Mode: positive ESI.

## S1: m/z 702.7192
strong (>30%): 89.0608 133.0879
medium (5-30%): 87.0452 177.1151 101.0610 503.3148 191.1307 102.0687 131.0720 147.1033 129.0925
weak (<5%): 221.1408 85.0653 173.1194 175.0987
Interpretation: No annotation. Elutes at 541 s.

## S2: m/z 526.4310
strong (>30%): 89.0595 133.0859 327.2025
medium (5-30%): 177.1128 183.1743 [C12H23O+]
weak (<5%): 283.1755 [C12H27O7+] 94.9119 87.0441 195.1211 127.9523
Interpretation: C27H60NO8+; most likely C27H56O8 as [M+NH4]+. No structure assigned. Class: Organooxygen compounds. Elutes at 539 s.
Candidates for C27H56O8 [M+NH4]+, with the chance of each: CCCCCCCCCCCCCOCCOCCOCCOCCOCCOCCOCCO 19%; CCCCCCCCCCCC(C)OCCOCCOCCOCCOCCOCCOCCO (in silico) 10%; something else 71%

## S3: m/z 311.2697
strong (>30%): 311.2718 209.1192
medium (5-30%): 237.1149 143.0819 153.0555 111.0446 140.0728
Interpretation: No confident match or formula. Elutes at 539 s.

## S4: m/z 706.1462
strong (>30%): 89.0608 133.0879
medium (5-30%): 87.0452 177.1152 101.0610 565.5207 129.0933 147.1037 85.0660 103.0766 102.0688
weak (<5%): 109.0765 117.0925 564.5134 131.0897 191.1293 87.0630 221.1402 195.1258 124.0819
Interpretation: Unassigned. Elutes at 546 s.

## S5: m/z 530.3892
strong (>30%): 89.0595 [C4H9O2+] 133.0859 [C6H13O3+]
medium (5-30%): 87.0439 [C4H7O2+] 71.0853 [C5H11+] 101.0596 [C5H9O2+] 177.1122 [C8H17O4+] 327.2029 119.0700 [C5H11O3+] 75.0437 [C3H7O2+] 513.3635 [C25H53O10+ (loss of NH3)]
weak (<5%): 401.2435 221.1387 131.0701 195.1229
Interpretation: C25H56NO10+; most likely C25H52O10 as [M+NH4]+. No structure assigned. Class: Glycerolipids. Elutes at 529 s.
Candidates for C25H52O10 [M+NH4]+, with the chance of each: CCCCCCCCOCC(O)COCCOCCOCCOCCOCCOCCOCCO (in silico) 6%; CCCCC(CC)COCC(O)COCCOCCOCCOCCOCCOCCOCCO (in silico) 4%; something else 90%

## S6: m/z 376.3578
strong (>30%): 91.0536 [C7H7+] 376.3581 [C25H46NO+ precursor] 284.2950 [C18H38NO+ (loss of C7H8)]
medium (5-30%): 302.1865 209.1282 293.1862 292.2024
weak (<5%): 275.1757
Interpretation: Composition C25H46NO+; not identified further. Class: Benzene and substituted derivatives. Elutes at 532 s.
Candidates for C25H46NO [M]+, with the chance of each: benzyl-(2-hydroxyhexadecyl)-dimethylazanium, CCCCCCCCCCCCCCC(O)C[N+](C)(C)Cc1ccccc1 12%; C[N+](C)(CCCCCCCCCCCCCCCCO)Cc1ccccc1 (in silico) 9%; something else 79%

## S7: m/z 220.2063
strong (>30%): 220.2060 [C15H26N+ precursor]
medium (5-30%): 93.0570 [C6H7N+•] 94.0648 [C6H8N+] 106.0648 [C7H8N+]
weak (<5%): 107.0725 120.0805 [C8H10N+] 80.0491
Interpretation: Composition C15H26N+; not identified further. Class: Pyridines and derivatives. Elutes at 544 s.

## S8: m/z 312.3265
strong (>30%): 312.3262 [C20H42NO+ precursor] 95.0851 [C7H11+]
medium (5-30%): 74.0960 [C4H12N+] 81.0694 [C6H9+] 71.0852 [C5H11+] 109.1007 [C8H13+] 85.1007 [C6H13+] 239.2369 [C16H31O+ (loss of C4H11N)] 67.0538 [C5H7+] 83.0851 [C6H11+]
weak (<5%): 69.0696 [C5H9+] 169.1586 [C11H21O+] 58.0649 [C3H8N+] 151.1477 [C11H19+] 97.1008 91.0541
Interpretation: Composition C20H42NO+; not identified further. Elutes at 547 s.

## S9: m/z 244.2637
strong (>30%): 58.0650 [C3H8N+]
medium (5-30%): 244.2641 [C15H34NO+ precursor] 62.0599 [C2H8NO+] 57.0697 [C4H9+]
Interpretation: C15H34NO+; most likely C15H33NO as [M+H]+. No structure assigned. Elutes at 546 s.

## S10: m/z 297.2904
strong (>30%): 297.2901 [C18H37N2O+ precursor]
medium (5-30%): 129.1018 [C6H13N2O+] 111.0912 [C6H11N2+] 85.0756 [C4H9N2+]
weak (<5%): 133.0644 57.0696 [C4H9+] 91.0538 [C7H7+] 58.0648 [C3H8N+] 70.0648 [C4H8N+] 81.0695 [C6H9+] 71.0853 [C5H11+] 73.0466 295.0286 180.8941
Interpretation: Composition C18H37N2O+; not identified further. Elutes at 548 s.

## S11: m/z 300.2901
strong (>30%): 58.0650 [C3H8N+]
medium (5-30%): 300.2911 [C18H38NO2+ precursor] 212.2372 [C14H30N+ (loss of C4H8O2)] 85.0648 [C5H9O+] 95.0851 [C7H11+] 57.0697 [C4H9+] 81.0694 [C6H9+] 161.8193 135.0946 293.1560
Interpretation: Composition C18H38NO2+; not identified further. Elutes at 535 s.

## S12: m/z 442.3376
strong (>30%): 89.0595 [C4H9O2+] 133.0859 [C6H13O3+]
medium (5-30%): 313.1869 71.0854 [C5H11+] 101.0595 [C5H9O2+] 239.1494 [C10H23O6+] 119.0701 [C5H11O3+] 75.0439 [C3H7O2+] 177.1126 [C8H17O4+] 87.0438 [C4H7O2+] 163.0968 [C7H15O4+] 195.1225 [C8H19O5+]
weak (<5%): 339.3097 207.1237 425.3144
Interpretation: C21H48NO8+; most likely C21H44O8 as [M+NH4]+. No structure assigned. Class: Glycerolipids. Elutes at 535 s.
Candidates for C21H44O8 [M+NH4]+, with the chance of each: CCCCC(CC)COCC(O)COCCOCCOCCOCCOCCO (in silico) 15%; CCCCCCCCOCC(O)COCCOCCOCCOCCOCCO (in silico) 4%; something else 81%

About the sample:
Organism: Escherichia coli
Acquired on: Orbitrap ID-X
This injection: method: Orbitrap ID-X LC-MS/MS; extract: butanol
Project: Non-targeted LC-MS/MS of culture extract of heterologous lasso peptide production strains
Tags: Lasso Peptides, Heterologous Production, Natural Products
